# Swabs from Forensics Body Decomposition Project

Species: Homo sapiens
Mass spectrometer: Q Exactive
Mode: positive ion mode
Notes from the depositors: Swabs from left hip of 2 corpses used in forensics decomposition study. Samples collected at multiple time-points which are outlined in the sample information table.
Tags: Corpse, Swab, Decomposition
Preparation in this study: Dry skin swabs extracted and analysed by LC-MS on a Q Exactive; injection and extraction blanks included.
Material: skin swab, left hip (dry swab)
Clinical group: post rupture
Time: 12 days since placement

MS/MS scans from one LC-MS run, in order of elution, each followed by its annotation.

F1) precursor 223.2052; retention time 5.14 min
81.0704 = 50 = C6H9+ (C9H18O lost)
85.1017 = 16 = C6H13+ (C9H14O lost)
95.0860 = 33 = C7H11+ (C8H16O lost)
113.0964 = 15 = C7H13O+ (C8H14 lost)
121.1014 = 17
123.1170 = 20 = C9H15+ (C6H12O lost)
125.0962 = 26 = C8H13O+ (C7H14 lost)
141.1273 = 100 = C9H17O+ (C6H10 lost)
197.1898 = 18 = C13H25O+ (C2H2 lost)
223.2055 = 69 = precursor
Composition C15H27O+; not identified further.

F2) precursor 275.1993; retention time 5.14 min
81.0704 = 39 = C6H9+ (C12H18O2 lost)
93.0703 = 43 = C7H9+ (C11H18O2 lost)
95.0859 = 53 = C7H11+ (C11H16O2 lost)
105.0702 = 36 = C8H9+ (C10H18O2 lost)
109.1014 = 35 = C8H13+ (C10H14O2 lost)
119.0856 = 33 = C9H11+ (C9H16O2 lost)
121.1013 = 36
133.1011 = 39
135.1167 = 32 = C10H15+ (C8H12O2 lost)
275.2002 = 100 = precursor
Composition C18H27O2+; not identified further. Class: Fatty Acyls.

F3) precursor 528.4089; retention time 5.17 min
85.1017 = 17 = C6H13+
87.0445 = 9 = C4H7O2+
89.0602 = 100 = C4H9O2+
90.0634 = 5
121.0649 = 8 = C8H9O+
133.0859 = 65
134.0892 = 4
177.1120 = 21 = C8H17O4+
371.2270 = 13 = C16H35O9+ (C10H23N lost)
511.3832 = 6 = C26H55O9+ (NH3 lost)
Likely formula C26H54O9 ([M+NH4]+, ion C26H58NO9+).
Candidates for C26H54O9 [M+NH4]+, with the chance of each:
CCCCCCCCCCOCCOCCOCCOCCOCCOCCOCCOCCO, p=0.46
CC(C)CCCCCCCOCCOCCOCCOCCOCCOCCOCCOCCO, p=0.05
something else, p=0.49

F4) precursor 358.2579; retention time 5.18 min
81.0705 = 4 = C6H9+
84.0449 = 42 = C4H6NO+
95.0859 = 8 = C7H11+
102.0553 = 32 = C4H8NO2+
109.1013 = 4 = C8H13+
130.0499 = 97 = C5H8NO3+
131.0534 = 6
148.0603 = 100 = C5H10NO4+
149.0639 = 6
211.2054 = 4 = C14H27O+ (C5H9NO4 lost)
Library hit: CCCCCCCCCCCCCC(=O)NC(CCC(=O)O)C(=O)O; C19H35NO5; [M+H]+. The spectrum does not place double bonds or branches.

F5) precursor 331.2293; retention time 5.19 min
81.0704 = 63 = C6H9+
87.0268 = 100 = C4H7S+
93.0703 = 27 = C7H9+
95.0859 = 58 = C7H11+
107.0858 = 22 = C8H11+
109.1014 = 30 = C8H13+
121.1012 = 22
157.1044 = 41 = C9H17S+ (C9H18O3 lost)
295.2084 = 65 = C18H31OS+ (2 H2O lost)
313.2190 = 67 = C18H33O2S+ (H2O lost)
Formula only (level 4): ion C18H35O3S+; adduct uncertain.

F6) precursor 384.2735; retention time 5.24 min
81.0704 = 5 = C6H9+
84.0449 = 45 = C4H6NO+
95.0859 = 4 = C7H11+
102.0553 = 33 = C4H8NO2+
121.1012 = 5
130.0499 = 94 = C5H8NO3+
131.0534 = 6
148.0602 = 100 = C5H10NO4+
149.0640 = 6
237.2208 = 5 = C16H29O+ (C5H9NO4 lost)
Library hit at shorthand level: FA 16:1 amide of glutamic acid | C21H37NO5 | [M+H]+.

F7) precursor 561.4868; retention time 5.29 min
81.0704 = 49 = C6H9+
83.0860 = 16 = C6H11+
93.0703 = 11 = C7H9+
95.0859 = 54 = C7H11+
97.1015 = 14 = C7H13+
109.1014 = 29 = C8H13+
121.1012 = 13
123.1168 = 15 = C9H15+
135.1167 = 11 = C10H15+
561.4869 = 100 = precursor
Composition C36H65O4+; not identified further. Class: Fatty Acyls.

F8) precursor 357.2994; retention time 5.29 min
81.0704 = 85 = C6H9+
83.0860 = 73 = C6H11+
95.0859 = 100 = C7H11+
97.1015 = 64 = C7H13+
109.1014 = 61 = C8H13+
121.1013 = 100
135.1168 = 73 = C10H15+
247.2417 = 62 = C18H31+ (C3H10O4 lost)
265.2522 = 66 = C18H33O+ (C3H8O3 lost)
339.2887 = 55 = C21H39O3+ (H2O lost)
MG 18:1, C21H40O4, [M+H]+ (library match). Double-bond position and branching are not determined.

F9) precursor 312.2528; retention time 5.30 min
81.0704 = 13 = C6H9+
83.0860 = 12 = C6H11+
86.0605 = 17 = C4H8NO+
95.0859 = 14 = C7H11+
97.1016 = 10 = C7H13+
235.2052 = 12 = C16H27O+ (C2H7NO2 lost)
252.2318 = 29 = C16H30NO+ (C2H4O2 lost)
270.2423 = 59 = C16H32NO2+ (C2H2O lost)
271.2461 = 13
312.2529 = 100 = precursor
Composition C18H34NO3+; not identified further.

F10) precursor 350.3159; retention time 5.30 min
95.0608 = 100 = C5H7N2+
96.0639 = 6
112.0871 = 80 = C5H10N3+
113.0905 = 5
332.3051 = 3
350.3162 = 93 = precursor
Likely formula C21H39N3O ([M+H]+, ion C21H40N3O+).

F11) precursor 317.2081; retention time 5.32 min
81.0704 = 5 = C6H9+
83.0860 = 3 = C6H11+
93.0703 = 3 = C7H9+
95.0859 = 4 = C7H11+
97.1015 = 3 = C7H13+
121.1013 = 3
237.2209 = 5 = C16H29O+ (C2HNaO2 lost)
255.2315 = 3
301.2166 = 4
317.2083 = 100 = precursor
Composition C18H30NaO3+; not identified further. This ion alone may not settle the call.

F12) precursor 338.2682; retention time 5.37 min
81.0704 = 27 = C6H9+
86.0605 = 46 = C4H8NO+
95.0859 = 28 = C7H11+
104.0709 = 13 = C4H10NO2+
109.1014 = 15 = C8H13+
261.2206 = 24 = C18H29O+ (C2H7NO2 lost)
278.2473 = 28 = C18H32NO+ (C2H4O2 lost)
296.2579 = 91 = C18H34NO2+ (C2H2O lost)
297.2613 = 23
338.2684 = 100 = precursor
Composition C20H36NO3+; not identified further.

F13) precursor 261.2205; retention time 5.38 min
81.0704 = 27 = C6H9+ (C12H20O lost)
93.0703 = 20 = C7H9+ (C11H20O lost)
95.0859 = 29 = C7H11+ (C11H18O lost)
107.0858 = 18 = C8H11+ (C10H18O lost)
109.1014 = 17 = C8H13+ (C10H16O lost)
121.1012 = 25
135.1167 = 19 = C10H15+ (C8H14O lost)
243.2104 = 37 = C18H27+ (H2O lost)
245.2261 = 15
261.2209 = 100 = precursor
Composition C18H29O+; not identified further. Class: Fatty Acyls.

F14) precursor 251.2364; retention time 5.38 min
81.0704 = 42 = C6H9+ (C11H22O lost)
83.0860 = 16 = C6H11+ (C11H20O lost)
95.0859 = 76 = C7H11+ (C10H20O lost)
109.1015 = 34 = C8H13+ (C9H18O lost)
121.1013 = 15
135.1168 = 12 = C10H15+ (C7H16O lost)
153.1273 = 14 = C10H17O+ (C7H14 lost)
169.1585 = 97 = C11H21O+ (C6H10 lost)
170.1618 = 13
251.2366 = 100 = precursor
Composition C17H31O+; not identified further.

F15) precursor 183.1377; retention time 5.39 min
81.0340 = 3 = C5H5O+ (C6H14O lost)
81.0704 = 11 = C6H9+ (C5H10O2 lost)
93.0703 = 3 = C7H9+ (C4H10O2 lost)
95.0859 = 9 = C7H11+ (C4H8O2 lost)
97.1025 = 3
99.0444 = 10 = C5H7O2+ (C6H12 lost)
105.0338 = 2
113.0599 = 21 = C6H9O2+ (C5H10 lost)
127.0754 = 8 = C7H11O2+ (C4H8 lost)
183.1378 = 100 = precursor
Composition C11H19O2+; not identified further.

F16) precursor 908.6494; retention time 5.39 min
85.1016 = 15 = C6H13+
87.0445 = 18 = C4H7O2+
89.0601 = 100 = C4H9O2+
90.0634 = 4
117.0911 = 12 = C6H13O2+
131.0702 = 5 = C6H11O3+
133.0858 = 52
177.1119 = 17 = C8H17O4+
221.1380 = 4
257.2471 = 5 = C16H33O2+
Likely formula C44H90O17 ([M+NH4]+, ion C44H94NO17+).
Candidates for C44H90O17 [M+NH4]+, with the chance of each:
CCCCCCCCCCCCOCCOCCOCCOCCOCCOCCOCCOCCOCCOCCOCCOCCOCCOCCOCCOCCO, p=0.30
something else, p=0.70

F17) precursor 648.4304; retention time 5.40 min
85.1017 = 20 = C6H13+
87.0445 = 65 = C4H7O2+
89.0601 = 71 = C4H9O2+
103.0393 = 100 = C4H7O3+
121.0648 = 25 = C8H9O+
131.0702 = 19 = C6H11O3+
133.0858 = 48
165.0908 = 14 = C10H13O2+
247.2052 = 20 = C17H27O+
291.2312 = 27 = C19H31O2+
Likely formula C33H58O11 ([M+NH4]+, ion C33H62NO11+). Class: Phenol ethers.
Candidates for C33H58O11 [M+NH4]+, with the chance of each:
CCCCCCCCCc1ccc(OCCOCCOCCOCCOCCOCCOCCOCCOCC(=O)O)cc1 (in silico), p=0.11
CCC(C)CCC(CC)c1ccc(OCCOCCOCCOCCOCCOCCOCCOCCOCC(=O)O)cc1, p=0.05
something else, p=0.84

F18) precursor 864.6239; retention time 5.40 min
85.1017 = 15 = C6H13+
87.0445 = 17 = C4H7O2+
89.0602 = 100 = C4H9O2+
90.0634 = 4
117.0911 = 11 = C6H13O2+
131.0703 = 5 = C6H11O3+
133.0859 = 50
177.1119 = 16 = C8H17O4+
221.1381 = 4
257.2471 = 5 = C16H33O2+
Likely formula C42H86O16 ([M+NH4]+, ion C42H90NO16+). Class: Organooxygen compounds.
Candidates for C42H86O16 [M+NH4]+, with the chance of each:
CCCCCCCCCCCCOCCOCCOCCOCCOCCOCCOCCOCCOCCOCCOCCOCCOCCOCCOCCO, p=0.30
something else, p=0.70

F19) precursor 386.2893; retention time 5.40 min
81.0704 = 3 = C6H9+
84.0449 = 40 = C4H6NO+
85.1016 = 3 = C6H13+
95.0859 = 5 = C7H11+
102.0553 = 30 = C4H8NO2+
109.1014 = 3 = C8H13+
130.0498 = 95 = C5H8NO3+
131.0533 = 6
148.0602 = 100 = C5H10NO4+
149.0639 = 6
Level 2: C21H39NO5 | [M+H]+ | CCCCCCCCCCCCCCCC(=O)NC(CCC(=O)O)C(=O)O The spectrum does not place double bonds or branches.

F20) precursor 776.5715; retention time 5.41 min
85.1017 = 16 = C6H13+
87.0445 = 13 = C4H7O2+
89.0602 = 100 = C4H9O2+
90.0634 = 4
117.0912 = 10 = C6H13O2+
131.0703 = 4
133.0859 = 52
177.1119 = 18 = C8H17O4+
221.1381 = 4 = C10H21O5+
257.2469 = 6 = C16H33O2+
Likely formula C38H78O14 ([M+NH4]+, ion C38H82NO14+).
Candidates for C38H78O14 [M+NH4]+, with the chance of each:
CCCCCCCCCCCCOCCOCCOCCOCCOCCOCCOCCOCCOCCOCCOCCOCCOCCO, p=0.30
something else, p=0.70

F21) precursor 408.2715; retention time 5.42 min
81.0704 = 6 = C6H9+
84.0449 = 15 = C4H6NO+
86.0969 = 5
95.0859 = 6 = C7H11+
102.0553 = 10 = C4H8NO2+
130.0499 = 29 = C5H8NO3+
148.0602 = 34 = C5H10NO4+
152.0317 = 7
170.0422 = 9
408.2715 = 100 = precursor
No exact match. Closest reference: FA 19:2 amide of glutamic acid ([M+H]+ 424.3057), shifted by -16.0313 (-CH4). (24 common, 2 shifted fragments) Formula C23H37NO5, [M+H]+. The scaffold is a hypothesis.

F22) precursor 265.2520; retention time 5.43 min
81.0704 = 42 = C6H9+ (C12H24O lost)
83.0860 = 42 = C6H11+ (C12H22O lost)
95.0859 = 54 = C7H11+ (C11H22O lost)
97.1015 = 43 = C7H13+ (C11H20O lost)
109.1014 = 33 = C8H13+ (C10H20O lost)
121.1012 = 35
135.1167 = 35 = C10H15+ (C8H18O lost)
149.1323 = 25 = C11H17+ (C7H16O lost)
247.2417 = 52 = C18H31+ (H2O lost)
265.2521 = 100 = precursor
Composition C18H33O+; not identified further. Class: Fatty Acyls.

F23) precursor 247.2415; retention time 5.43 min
81.0704 = 27 = C6H9+ (C12H22 lost)
93.0703 = 21 = C7H9+ (C11H22 lost)
95.0859 = 34 = C7H11+ (C11H20 lost)
107.0858 = 24 = C8H11+ (C10H20 lost)
109.1014 = 21 = C8H13+ (C10H18 lost)
121.1013 = 41
135.1167 = 44 = C10H15+ (C8H16 lost)
149.1324 = 31 = C11H17+ (C7H14 lost)
163.1479 = 20 = C12H19+ (C6H12 lost)
247.2417 = 100 = precursor
Composition C18H31+; not identified further.

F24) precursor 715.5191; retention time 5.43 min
85.1017 = 16 = C6H13+
87.0445 = 14 = C4H7O2+
89.0601 = 100 = C4H9O2+
90.0634 = 5
97.1015 = 3
117.0911 = 9 = C6H13O2+
131.0703 = 3
133.0859 = 50
177.1119 = 13 = C8H17O4+
241.2158 = 13 = C15H29O2+
Composition C36H75O13+; not identified further.

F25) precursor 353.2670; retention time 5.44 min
81.0704 = 61 = C6H9+
93.0703 = 30 = C7H9+
95.0859 = 58 = C7H11+
100.0760 = 83
109.1014 = 41 = C8H13+
121.1012 = 41
135.1167 = 36 = C10H15+
243.2103 = 33 = C18H27+ (C3H10O4 lost)
261.2209 = 100 = C18H29O+ (C3H8O3 lost)
336.3254 = 34
[M+H]+ of MG 18:3, C21H36O4.

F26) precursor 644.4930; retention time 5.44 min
85.1017 = 16 = C6H13+
87.0445 = 8 = C4H7O2+
89.0602 = 100 = C4H9O2+
90.0635 = 5
117.0912 = 9 = C6H13O2+
133.0859 = 60
177.1119 = 22 = C8H17O4+
257.2472 = 7 = C16H33O2+
301.2732 = 5 = C18H37O3+
627.4665 = 6 = C32H67O11+ (NH3 lost)
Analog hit: Polidocanol | CCCCCCCCCCCCOCCOCCOCCOCCOCCOCCOCCOCCOCCO | [M+NH4]+ | delta +44.0262 | +C2H4O. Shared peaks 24, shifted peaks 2. That gives C32H66O11 ([M+NH4]+). The scaffold is a hypothesis.

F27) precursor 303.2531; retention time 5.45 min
81.0704 = 50 = C6H9+
85.1016 = 67 = C6H13+
95.0859 = 100 = C7H11+
97.1015 = 24 = C7H13+
109.1013 = 53 = C8H13+ (C9H22O4 lost)
111.1170 = 19 = C8H15+ (C9H20O4 lost)
123.1168 = 26 = C9H15+ (C8H20O4 lost)
211.2053 = 46 = C14H27O+ (C3H8O3 lost)
285.2419 = 93 = C17H33O3+ (H2O lost)
286.2453 = 21
C17H34O4, [M+H]+: MG 14:0 or an isomer (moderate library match).

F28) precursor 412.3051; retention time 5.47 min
81.0704 = 4 = C6H9+
83.0861 = 4
84.0449 = 46 = C4H6NO+
95.0859 = 5 = C7H11+
102.0553 = 32 = C4H8NO2+
121.1013 = 4
130.0499 = 92 = C5H8NO3+
131.0533 = 5
148.0603 = 100 = C5H10NO4+
149.0639 = 6
Composition C23H42NO5+; not identified further.

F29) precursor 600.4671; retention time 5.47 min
85.1017 = 17 = C6H13+
87.0445 = 7 = C4H7O2+
89.0602 = 100 = C4H9O2+
90.0634 = 4
117.0912 = 7 = C6H13O2+
133.0859 = 58
177.1120 = 19 = C8H17O4+
257.2471 = 6 = C16H33O2+
415.2532 = 4 = C18H39O10+ (C12H27N lost)
583.4412 = 6 = C30H63O10+ (NH3 lost)
Likely formula C30H62O10 ([M+NH4]+, ion C30H66NO10+).
Candidates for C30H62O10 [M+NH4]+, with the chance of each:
CCCCCCCCCCOCC(C)OCC(C)OCCOCCOCCOCCOCCOCCOCCO, p=0.51
Polidocanol, CCCCCCCCCCCCOCCOCCOCCOCCOCCOCCOCCOCCOCCO, p=0.03
something else, p=0.46

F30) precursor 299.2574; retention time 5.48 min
81.0704 = 100 = C6H9+
83.0860 = 68 = C6H11+
95.0859 = 82 = C7H11+
97.1015 = 75 = C7H13+
109.1014 = 55 = C8H13+ (C10H22O3 lost)
111.1170 = 36 = C8H15+ (C10H20O3 lost)
123.1169 = 52 = C9H15+ (C9H20O3 lost)
141.1272 = 79 = C9H17O+ (C9H18O2 lost)
245.2260 = 40 = C18H29+ (3 H2O lost)
299.2573 = 37 = precursor
Level 3: related to FA 18:2, with +H2O (+18.0106 Da). 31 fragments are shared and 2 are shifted. Ion formula C18H35O3+. The link is tentative.
